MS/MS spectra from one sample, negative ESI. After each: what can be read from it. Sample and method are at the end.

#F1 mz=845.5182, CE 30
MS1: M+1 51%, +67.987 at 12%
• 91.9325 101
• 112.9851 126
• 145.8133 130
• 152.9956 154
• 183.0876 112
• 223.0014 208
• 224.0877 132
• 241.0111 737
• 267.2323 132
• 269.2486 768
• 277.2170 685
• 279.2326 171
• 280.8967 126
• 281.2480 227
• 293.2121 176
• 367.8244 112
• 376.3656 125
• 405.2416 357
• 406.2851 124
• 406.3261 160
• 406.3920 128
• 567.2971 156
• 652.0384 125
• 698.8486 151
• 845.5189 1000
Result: PI 17:0_18:3, C44H79O13P, [M-H]-; phosphatidylinositol by its class-specific fragments. Eluted at 587 s.

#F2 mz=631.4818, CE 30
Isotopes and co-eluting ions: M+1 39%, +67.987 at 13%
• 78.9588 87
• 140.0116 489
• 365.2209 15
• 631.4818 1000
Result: The ion is C34H68N2O6P-. Eluted at 587 s.

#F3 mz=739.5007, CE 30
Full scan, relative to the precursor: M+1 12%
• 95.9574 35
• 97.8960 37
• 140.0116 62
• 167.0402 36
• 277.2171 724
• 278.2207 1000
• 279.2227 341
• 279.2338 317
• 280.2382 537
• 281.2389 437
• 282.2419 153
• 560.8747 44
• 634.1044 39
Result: The ion is C38H73N2NaO8P-. This ion alone may not settle the call. Eluted at 589 s.

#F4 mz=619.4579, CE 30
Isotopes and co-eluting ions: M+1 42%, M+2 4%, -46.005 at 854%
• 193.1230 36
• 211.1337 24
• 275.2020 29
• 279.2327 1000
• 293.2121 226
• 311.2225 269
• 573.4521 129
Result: The ion is C37H63O7-. This ion alone may not settle the call. Eluted at 591 s.

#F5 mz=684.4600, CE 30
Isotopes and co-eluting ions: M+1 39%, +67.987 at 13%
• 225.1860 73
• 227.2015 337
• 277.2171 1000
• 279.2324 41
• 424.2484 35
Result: Fragments: 279.2324 C18H31O2-, 277.2171 C18H29O2-, 227.2015 C14H27O2-, 225.1860 C14H25O2-. C37H67NO8P-; most likely C37H68NO8P as [M-H]-. No structure assigned. Eluted at 571 s.

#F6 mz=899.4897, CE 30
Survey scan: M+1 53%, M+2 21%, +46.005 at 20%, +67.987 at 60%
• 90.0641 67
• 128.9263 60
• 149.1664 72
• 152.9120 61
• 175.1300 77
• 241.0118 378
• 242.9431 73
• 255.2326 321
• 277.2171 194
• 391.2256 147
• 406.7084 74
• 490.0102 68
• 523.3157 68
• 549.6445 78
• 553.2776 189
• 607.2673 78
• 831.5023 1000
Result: [M-H+HCOONa]- of PI 34:3, C43H77O13P. This ion alone may not settle the call. Eluted at 560 s.

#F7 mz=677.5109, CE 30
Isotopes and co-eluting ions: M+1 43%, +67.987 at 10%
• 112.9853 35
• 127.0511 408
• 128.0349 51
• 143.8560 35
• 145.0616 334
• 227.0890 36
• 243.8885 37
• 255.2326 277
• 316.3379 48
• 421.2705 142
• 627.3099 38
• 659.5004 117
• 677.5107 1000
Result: Ion formula probably C39H69N2O7-. Eluted at 498 s.

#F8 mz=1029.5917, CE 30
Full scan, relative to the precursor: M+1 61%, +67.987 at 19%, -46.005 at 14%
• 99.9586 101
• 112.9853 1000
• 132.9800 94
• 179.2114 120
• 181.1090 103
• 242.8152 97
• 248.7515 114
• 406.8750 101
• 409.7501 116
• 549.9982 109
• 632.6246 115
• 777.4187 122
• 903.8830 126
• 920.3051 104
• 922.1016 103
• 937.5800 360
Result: The ion is C58H84F3O12-. Likely class: Benzene and substituted derivatives. This ion alone may not settle the call. Eluted at 518 s.

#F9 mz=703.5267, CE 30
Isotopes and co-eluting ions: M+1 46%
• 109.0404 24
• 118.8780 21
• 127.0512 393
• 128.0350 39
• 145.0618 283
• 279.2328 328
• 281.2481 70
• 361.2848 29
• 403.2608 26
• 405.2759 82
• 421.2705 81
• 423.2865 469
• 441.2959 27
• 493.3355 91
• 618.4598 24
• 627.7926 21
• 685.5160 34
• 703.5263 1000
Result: Ion formula probably C41H71N2O7-. Eluted at 468 s.

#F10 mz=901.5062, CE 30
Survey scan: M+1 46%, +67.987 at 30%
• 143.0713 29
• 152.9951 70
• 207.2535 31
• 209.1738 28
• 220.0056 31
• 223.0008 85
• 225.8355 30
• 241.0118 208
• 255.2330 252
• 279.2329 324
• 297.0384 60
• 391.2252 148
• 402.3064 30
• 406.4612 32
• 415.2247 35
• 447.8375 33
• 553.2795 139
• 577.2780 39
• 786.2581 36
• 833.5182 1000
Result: [M-H+HCOONa]- of PI 34:2, C43H79O13P. This ion alone may not settle the call. Eluted at 593 s.

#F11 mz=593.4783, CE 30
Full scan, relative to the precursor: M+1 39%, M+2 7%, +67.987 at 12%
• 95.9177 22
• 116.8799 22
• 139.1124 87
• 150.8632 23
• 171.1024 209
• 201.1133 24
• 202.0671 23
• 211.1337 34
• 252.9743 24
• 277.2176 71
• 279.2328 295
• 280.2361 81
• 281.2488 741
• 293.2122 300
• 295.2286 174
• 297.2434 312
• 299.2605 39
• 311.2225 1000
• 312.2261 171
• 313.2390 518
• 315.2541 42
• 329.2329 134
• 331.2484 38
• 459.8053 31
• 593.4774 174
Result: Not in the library, but it fragments like *OC(CCCCCCCCC)CCCCCCCC(=O)O with * = one 17:1 acyl chain offset by +43.9898 = +CO2. Formula C36H66O6, [M-H]-. The formula is firmer than the structure. Eluted at 508 s.

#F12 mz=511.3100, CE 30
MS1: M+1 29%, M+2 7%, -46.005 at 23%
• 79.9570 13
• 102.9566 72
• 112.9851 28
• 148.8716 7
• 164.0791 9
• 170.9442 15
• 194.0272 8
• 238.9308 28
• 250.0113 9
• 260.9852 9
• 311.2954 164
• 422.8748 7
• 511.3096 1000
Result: The ion is C28H47O6S-. Likely class: Steroids and steroid derivatives. This ion alone may not settle the call. Eluted at 467 s.

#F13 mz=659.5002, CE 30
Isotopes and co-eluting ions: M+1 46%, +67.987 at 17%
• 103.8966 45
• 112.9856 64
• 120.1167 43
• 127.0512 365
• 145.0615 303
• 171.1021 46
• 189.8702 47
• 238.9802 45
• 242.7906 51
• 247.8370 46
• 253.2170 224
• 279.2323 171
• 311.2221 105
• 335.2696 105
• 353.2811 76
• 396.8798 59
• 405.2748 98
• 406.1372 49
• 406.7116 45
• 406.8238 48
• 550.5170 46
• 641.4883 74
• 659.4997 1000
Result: C39H67N2O6-; most likely C39H68N2O6 as [M-H]-. No structure assigned. Eluted at 530 s.
Structure candidates for C39H68N2O6 [M-H]-, most likely first: CCCCCC=CCC=CCCCCCCCC(=O)OC(C=CCCCCCC)CCCCCCC(=O)NC(CCC(N)=O)C(=O)O (in silico) 0.15 | CCCCCC=CCC=CC(CCCCCCC(=O)NC(CCC(N)=O)C(=O)O)OC(=O)CCCCCCCC=CCCCCCC (in silico) 0.06 | something else 0.79

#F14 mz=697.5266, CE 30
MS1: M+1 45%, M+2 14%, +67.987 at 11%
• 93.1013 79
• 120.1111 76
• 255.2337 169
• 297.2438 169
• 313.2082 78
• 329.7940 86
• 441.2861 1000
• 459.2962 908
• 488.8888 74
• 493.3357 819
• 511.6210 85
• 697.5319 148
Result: Fragments: 493.3357 C25H49O9-, 459.2962 C24H43O8-, 441.2861 C24H41O7-, 297.2438 C18H33O3-, 255.2337 C16H31O2-. Ion formula probably C40H73O9-. Eluted at 544 s.
Structure candidates for C40H74O9 [M-H]-, most likely first: CCCCCCCCCCCCCCCC(=O)OCC1OC(OC(C)CCCCCCC=CCCCCCCCC(=O)O)C(O)C(O)C1O (in silico) 0.09 | CCCCCCCCCCCCCCCC(=O)OC1C(OC(C)CCCCCCC=CCCCCCCCC(=O)O)OC(CO)C(O)C1O (in silico) 0.04 | something else 0.87

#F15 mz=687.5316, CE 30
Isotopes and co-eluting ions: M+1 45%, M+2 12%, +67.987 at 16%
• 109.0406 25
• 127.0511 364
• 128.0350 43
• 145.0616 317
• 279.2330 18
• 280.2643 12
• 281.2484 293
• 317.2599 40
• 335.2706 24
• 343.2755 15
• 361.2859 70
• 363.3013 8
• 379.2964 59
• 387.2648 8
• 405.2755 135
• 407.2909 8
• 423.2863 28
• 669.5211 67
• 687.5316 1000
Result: Ion formula probably C41H71N2O6-. Likely class: Carboxylic acids and derivatives. Eluted at 583 s.

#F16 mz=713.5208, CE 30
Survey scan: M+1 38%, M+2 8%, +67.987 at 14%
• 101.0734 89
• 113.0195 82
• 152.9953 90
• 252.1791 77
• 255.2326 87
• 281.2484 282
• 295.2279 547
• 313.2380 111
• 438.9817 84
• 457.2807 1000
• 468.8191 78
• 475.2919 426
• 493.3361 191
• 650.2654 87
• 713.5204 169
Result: Ion formula probably C40H73O10-. Eluted at 501 s.

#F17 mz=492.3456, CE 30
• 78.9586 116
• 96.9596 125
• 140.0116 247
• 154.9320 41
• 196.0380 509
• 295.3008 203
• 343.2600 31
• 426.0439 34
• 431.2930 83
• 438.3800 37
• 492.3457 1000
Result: The ion is C25H51NO6P-. Likely class: Glycerophospholipids. Eluted at 462 s.

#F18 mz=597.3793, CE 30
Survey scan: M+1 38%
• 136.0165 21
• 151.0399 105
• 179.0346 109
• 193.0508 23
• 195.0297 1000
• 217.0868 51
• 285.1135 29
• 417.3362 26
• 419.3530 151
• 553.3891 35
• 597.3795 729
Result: Ion formula probably C36H53O7-. This ion alone may not settle the call. Eluted at 575 s.

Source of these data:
Organism: Helicoverpa armigera
MS platform: Thermo Fusion Tribrid Orbitrap
Sample metadata: medium: artificial diet; material: whole larvae; method: negative mode; time: early response (0.5-6 h); treatment: artificial diet (control); chromatography: Reversed phase; ACQUITY UPLC HSS T3 (100 x 2.1mm,1.8um)
Title: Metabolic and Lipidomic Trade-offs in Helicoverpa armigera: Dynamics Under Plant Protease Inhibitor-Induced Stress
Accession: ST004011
